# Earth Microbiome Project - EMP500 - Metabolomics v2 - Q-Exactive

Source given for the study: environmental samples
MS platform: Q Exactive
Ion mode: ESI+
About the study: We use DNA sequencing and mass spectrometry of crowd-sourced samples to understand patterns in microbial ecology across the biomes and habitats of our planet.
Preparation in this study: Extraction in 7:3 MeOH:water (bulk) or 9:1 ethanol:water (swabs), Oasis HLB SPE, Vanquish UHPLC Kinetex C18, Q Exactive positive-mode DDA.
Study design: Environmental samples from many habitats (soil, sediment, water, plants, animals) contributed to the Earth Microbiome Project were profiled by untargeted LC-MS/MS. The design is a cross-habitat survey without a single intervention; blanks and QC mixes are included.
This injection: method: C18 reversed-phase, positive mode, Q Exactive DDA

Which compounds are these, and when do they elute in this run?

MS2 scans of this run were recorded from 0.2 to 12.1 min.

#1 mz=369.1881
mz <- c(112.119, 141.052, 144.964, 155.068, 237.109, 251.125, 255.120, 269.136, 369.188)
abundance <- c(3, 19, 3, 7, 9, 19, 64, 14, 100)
assignment <- c(NA, "C5H10NaO3+", NA, "C6H12NaO3+", "C11H18NaO4+", "C12H20NaO4+", "C11H20NaO5+", "C12H22NaO5+", "precursor")
C17H30NaO7+; most likely C17H30O7 as [M+Na]+. No structure assigned. Confidence 0.99. Retention 4.7 min.

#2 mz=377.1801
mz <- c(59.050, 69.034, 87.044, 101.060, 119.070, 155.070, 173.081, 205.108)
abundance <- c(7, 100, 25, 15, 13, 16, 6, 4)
assignment <- c("C3H7O+", "C4H5O+", "C4H7O2+", "C5H9O2+", "C5H11O3+", "C8H11O3+", "C8H13O4+", NA)
Ion formula C17H29O9+; adduct and structure open. Likely class: Carboxylic acids and derivatives. Confidence 0.98. Retention 4.9 min.

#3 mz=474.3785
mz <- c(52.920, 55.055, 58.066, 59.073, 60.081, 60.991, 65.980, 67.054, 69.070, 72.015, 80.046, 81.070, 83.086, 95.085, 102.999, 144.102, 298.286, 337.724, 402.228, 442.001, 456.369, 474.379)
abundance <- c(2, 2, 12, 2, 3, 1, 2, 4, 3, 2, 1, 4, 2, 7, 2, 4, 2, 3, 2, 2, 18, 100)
assignment <- c(NA, "C4H7+", "C3H8N+", NA, "C3H10N+", NA, NA, "C5H7+", "C5H9+", NA, NA, "C6H9+", "C6H11+", "C7H11+", NA, "C7H14NO2+", NA, NA, NA, NA, "C26H50NO5+", "precursor")
Tentative composition C26H52NO6+. Confidence 0.53. Retention 4.9 min.

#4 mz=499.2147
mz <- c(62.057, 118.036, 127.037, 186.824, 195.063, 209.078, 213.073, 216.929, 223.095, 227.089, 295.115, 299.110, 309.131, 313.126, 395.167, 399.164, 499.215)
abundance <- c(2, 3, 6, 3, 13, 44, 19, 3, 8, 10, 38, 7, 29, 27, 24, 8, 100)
assignment <- c(NA, NA, "C4H8NaO3+", NA, "C8H12NaO4+", "C9H14NaO4+", "C8H14NaO5+", NA, NA, "C9H16NaO5+", "C13H20NaO6+", "C12H20NaO7+", "C14H22NaO6+", "C13H22NaO7+", "C18H28NaO8+", "C19H27O9+", "precursor")
C22H36NaO11+; most likely C22H36O11 as [M+Na]+. No structure assigned. Confidence 0.99. Retention 5.1 min.

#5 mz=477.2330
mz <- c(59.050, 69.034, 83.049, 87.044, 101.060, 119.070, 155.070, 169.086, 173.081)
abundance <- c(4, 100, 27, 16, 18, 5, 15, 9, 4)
assignment <- c("C3H7O+", "C4H5O+", "C5H7O+", "C4H7O2+", "C5H9O2+", "C5H11O3+", "C8H11O3+", "C9H13O3+", NA)
Ion formula C22H37O11+; adduct and structure open. Likely class: Carboxylic acids and derivatives. Confidence 0.94. Retention 5.2 min.

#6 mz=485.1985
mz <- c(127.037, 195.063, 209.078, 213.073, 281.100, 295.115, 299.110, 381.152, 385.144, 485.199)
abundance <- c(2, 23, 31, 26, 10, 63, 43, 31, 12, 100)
assignment <- c(NA, "C8H12NaO4+", "C9H14NaO4+", "C8H14NaO5+", "C12H18NaO6+", "C13H20NaO6+", "C12H20NaO7+", "C17H26NaO8+", NA, "precursor")
C21H34NaO11+; most likely C21H34O11 as [M+Na]+. No structure assigned. Likely class: Carboxylic acids and derivatives. Confidence 1.00. Retention 4.9 min.
Structure candidates for C21H34O11 [M+Na]+, most likely first: COC(=O)CC(C)OC(=O)CC(C)OC(=O)CC(C)OC(=O)CC(C)OC(=O)CC(C)O (in silico), p=23%; something else, p=77%

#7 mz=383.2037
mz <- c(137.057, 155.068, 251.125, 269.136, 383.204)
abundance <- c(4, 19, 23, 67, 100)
assignment <- c("C6H10NaO2+", "C6H12NaO3+", "C12H20NaO4+", "C12H22NaO5+", "precursor")
C18H32NaO7+; most likely C18H32O7 as [M+Na]+. No structure assigned. Confidence 0.99. Retention 5.1 min.
Structure candidates for C18H32O7 [M+Na]+, most likely first: CC1OC(OC2CCC(OC3CCC(O)OC3C)OC2C)CCC1O, p=5%; Stagonosporaic acid B, CCC(C)C(O)C(=O)OC(C(=O)OC(C(=O)O)C(C)CC)C(C)CC, p=4%; CCCC(O)CC(=O)OC(CCC)CC(=O)OC(CCC)CC(=O)O (in silico), p=4%; something else, p=87%

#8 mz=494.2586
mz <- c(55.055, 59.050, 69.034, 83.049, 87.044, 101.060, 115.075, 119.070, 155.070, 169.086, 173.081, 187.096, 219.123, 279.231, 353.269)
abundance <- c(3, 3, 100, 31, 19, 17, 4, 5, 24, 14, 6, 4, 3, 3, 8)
assignment <- c(NA, NA, "C4H5O+", "C5H7O+", "C4H7O2+", "C5H9O2+", NA, "C5H11O3+", "C8H11O3+", "C9H13O3+", "C8H13O4+", NA, NA, NA, "C21H37O4+")
C22H40NO11+; most likely C22H36O11 as [M+NH4]+. No structure assigned. Likely class: Carboxylic acids and derivatives. Confidence 0.99. Retention 5.2 min.

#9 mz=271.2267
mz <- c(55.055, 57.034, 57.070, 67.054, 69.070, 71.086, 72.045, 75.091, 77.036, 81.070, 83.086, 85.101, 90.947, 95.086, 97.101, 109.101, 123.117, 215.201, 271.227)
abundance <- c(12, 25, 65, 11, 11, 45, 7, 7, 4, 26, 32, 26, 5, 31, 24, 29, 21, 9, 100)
assignment <- c("C4H7+", "C3H5O+", "C4H9+", "C5H7+", "C5H9+", "C5H11+", NA, NA, NA, "C6H9+", "C6H11+", "C6H13+", NA, "C7H11+", "C7H13+", "C8H13+", "C9H15+", "C13H27O2+", "precursor")
Ion formula C16H31O3+; adduct and structure open. Likely class: Glycerolipids. Confidence 1.00. Retention 5.1 min.

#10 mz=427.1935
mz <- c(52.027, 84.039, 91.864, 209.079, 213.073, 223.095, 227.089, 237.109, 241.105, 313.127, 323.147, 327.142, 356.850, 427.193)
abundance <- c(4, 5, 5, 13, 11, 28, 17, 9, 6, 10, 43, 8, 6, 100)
assignment <- c(NA, NA, NA, "C9H14NaO4+", "C8H14NaO5+", "C10H16NaO4+", "C9H16NaO5+", "C11H18NaO4+", "C10H18NaO5+", "C15H21O7+", "C15H24NaO6+", "C14H24NaO7+", NA, "precursor")
C19H32NaO9+; most likely C19H32O9 as [M+Na]+. No structure assigned. Confidence 0.94. Retention 5.0 min.

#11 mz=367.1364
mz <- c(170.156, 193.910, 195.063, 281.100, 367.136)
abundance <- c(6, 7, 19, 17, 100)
assignment <- c(NA, NA, "C8H12NaO4+", "C12H18NaO6+", "precursor")
Ion formula C16H24NaO8+; adduct and structure open. Confidence 0.94. Retention 4.6 min.

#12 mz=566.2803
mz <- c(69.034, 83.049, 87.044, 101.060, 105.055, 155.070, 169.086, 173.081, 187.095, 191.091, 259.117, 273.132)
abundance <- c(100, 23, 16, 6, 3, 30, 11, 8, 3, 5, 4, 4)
assignment <- c("C4H5O+", "C5H7O+", "C4H7O2+", "C5H9O2+", NA, "C8H11O3+", "C9H13O3+", "C8H13O4+", NA, "C8H15O5+", "C12H19O6+", NA)
C25H44NO13+; most likely C25H40O13 as [M+NH4]+. No structure assigned. Likely class: Carboxylic acids and derivatives. Confidence 0.96. Retention 5.0 min.
Structure candidates for C25H40O13 [M+NH4]+, most likely first: COC(=O)CC(C)OC(=O)CC(C)OC(=O)CC(C)OC(=O)CC(C)OC(=O)CC(C)OC(=O)CC(C)O (in silico), p=20%; something else, p=80%

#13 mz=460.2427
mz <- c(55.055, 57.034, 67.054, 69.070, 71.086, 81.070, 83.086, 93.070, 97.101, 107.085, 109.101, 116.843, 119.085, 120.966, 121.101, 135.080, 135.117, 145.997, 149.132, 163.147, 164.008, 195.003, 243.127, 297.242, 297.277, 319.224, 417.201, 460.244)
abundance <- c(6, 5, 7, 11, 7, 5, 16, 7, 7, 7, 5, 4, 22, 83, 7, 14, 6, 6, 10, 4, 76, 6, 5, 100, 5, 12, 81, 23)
assignment <- c("C4H7+", "C3H5O+", "C5H7+", "C5H9+", "C5H11+", "C6H9+", "C6H11+", "C7H9+", "C7H13+", "C8H11+", "C8H13+", NA, "C9H11+", NA, "C9H13+", "C9H11O+", "C10H15+", "C2H6NNaO3P+", "C11H17+", "C12H19+", "C2H8NNaO4P+", "C3H9NaO6P+", NA, "C18H33O3+", NA, "C18H32NaO3+", "C18H35NaO7P+", "precursor")
Lipid LPE 15:1 (C20H40NO7P, [M+Na]+); chains and positions are not fixed. Confidence 0.90. Retention 5.5 min.

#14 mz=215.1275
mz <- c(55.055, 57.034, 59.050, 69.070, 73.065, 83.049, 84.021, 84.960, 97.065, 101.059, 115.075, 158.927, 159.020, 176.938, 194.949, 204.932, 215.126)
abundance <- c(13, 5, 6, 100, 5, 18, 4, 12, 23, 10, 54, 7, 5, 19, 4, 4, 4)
assignment <- c("C4H7+", "C3H5O+", "C3H7O+", "C5H9+", "C4H9O+", "C5H7O+", NA, NA, "C6H9O+", "C5H9O2+", "C6H11O2+", NA, NA, NA, NA, NA, "precursor")
Ion formula C11H19O4+; adduct and structure open. Confidence 0.99. Retention 4.7 min.
Structure candidates, most likely first: CC(CC(C)C(=O)O)OC(=O)C(C)C(C)O as [M+H-H2O]+, p=7%; 3,4,7,9-tetramethyl-1,5-dioxonane-2,6-dione, CC1CC(C)C(=O)OC(C)C(C)C(=O)O1 as [M+H]+, p=6%; something else, p=87%

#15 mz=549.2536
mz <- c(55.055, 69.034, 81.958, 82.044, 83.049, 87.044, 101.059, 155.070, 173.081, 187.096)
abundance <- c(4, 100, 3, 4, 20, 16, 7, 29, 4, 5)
assignment <- c(NA, "C4H5O+", NA, NA, "C5H7O+", "C4H7O2+", "C5H9O2+", "C8H11O3+", NA, "C9H15O4+")
Tentative composition C25H41O13+. Likely class: Carboxylic acids and derivatives. Confidence 0.80. Retention 5.0 min.

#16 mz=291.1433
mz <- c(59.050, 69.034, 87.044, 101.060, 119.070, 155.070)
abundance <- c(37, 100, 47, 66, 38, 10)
assignment <- c("C3H7O+", "C4H5O+", "C4H7O2+", "C5H9O2+", "C5H11O3+", "C8H11O3+")
C13H23O7+; most likely C13H22O7 as [M+H]+. No structure assigned. Likely class: Carboxylic acids and derivatives. Confidence 0.99. Retention 4.9 min.
Structure candidates for C13H22O7 [M+H]+, most likely first: COC(=O)CC(C)OC(=O)CC(C)OC(=O)CC(C)O, p=33%; 3-[3-(4-hydroxybutanoyloxy)pentanoyloxy]butanoic acid, CCC(CC(=O)OC(C)CC(=O)O)OC(=O)CCCO, p=4%; something else, p=63%

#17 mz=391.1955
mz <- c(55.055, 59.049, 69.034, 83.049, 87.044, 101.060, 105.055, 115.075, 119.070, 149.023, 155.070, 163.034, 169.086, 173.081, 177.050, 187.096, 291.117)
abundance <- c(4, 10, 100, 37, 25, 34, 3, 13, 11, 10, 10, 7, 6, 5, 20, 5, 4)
assignment <- c(NA, "C3H7O+", "C4H5O+", "C5H7O+", "C4H7O2+", "C5H9O2+", NA, "C6H11O2+", "C5H11O3+", "C8H5O3+", "C8H11O3+", NA, "C9H13O3+", "C8H13O4+", NA, "C9H15O4+", NA)
C18H31O9+; most likely C18H30O9 as [M+H]+. No structure assigned. Likely class: Carboxylic acids and derivatives. Confidence 0.97. Retention 4.7 min.

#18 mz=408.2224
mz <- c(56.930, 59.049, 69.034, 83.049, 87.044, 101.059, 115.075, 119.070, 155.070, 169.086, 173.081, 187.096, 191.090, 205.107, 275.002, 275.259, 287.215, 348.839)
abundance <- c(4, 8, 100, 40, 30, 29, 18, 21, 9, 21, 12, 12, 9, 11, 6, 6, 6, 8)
assignment <- c(NA, "C3H7O+", "C4H5O+", "C5H7O+", "C4H7O2+", "C5H9O2+", "C6H11O2+", "C5H11O3+", "C8H11O3+", "C9H13O3+", "C8H13O4+", "C9H15O4+", NA, "C9H17O5+", NA, NA, NA, NA)
C18H34NO9+; most likely C18H30O9 as [M+NH4]+. No structure assigned. Likely class: Carboxylic acids and derivatives. Confidence 0.97. Retention 4.7 min.

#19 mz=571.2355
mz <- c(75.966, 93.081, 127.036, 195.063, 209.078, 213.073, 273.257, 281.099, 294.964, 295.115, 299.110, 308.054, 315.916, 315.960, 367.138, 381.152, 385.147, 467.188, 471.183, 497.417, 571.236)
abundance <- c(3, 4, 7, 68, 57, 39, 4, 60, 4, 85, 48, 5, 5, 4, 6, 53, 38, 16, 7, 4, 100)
assignment <- c(NA, NA, "C4H8NaO3+", "C8H12NaO4+", "C9H14NaO4+", "C8H14NaO5+", "C20H33+", "C12H18NaO6+", NA, "C13H20NaO6+", "C12H20NaO7+", NA, NA, NA, "C18H23O8+", "C17H26NaO8+", "C16H26NaO9+", "C21H32NaO10+", "C20H32NaO11+", NA, "precursor")
C25H40NaO13+; most likely C25H40O13 as [M+Na]+. No structure assigned. Likely class: Carboxylic acids and derivatives. Confidence 0.99. Retention 5.3 min.
Structure candidates for C25H40O13 [M+Na]+, most likely first: COC(=O)CC(C)OC(=O)CC(C)OC(=O)CC(C)OC(=O)CC(C)OC(=O)CC(C)OC(=O)CC(C)O (in silico), p=18%; CCC(O)C(=O)OC(CC)C(=O)OC(CC)C(=O)OC(CC)C(=O)OC(CC)C(=O)OC(CC)C(=O)OC, p=4%; something else, p=78%
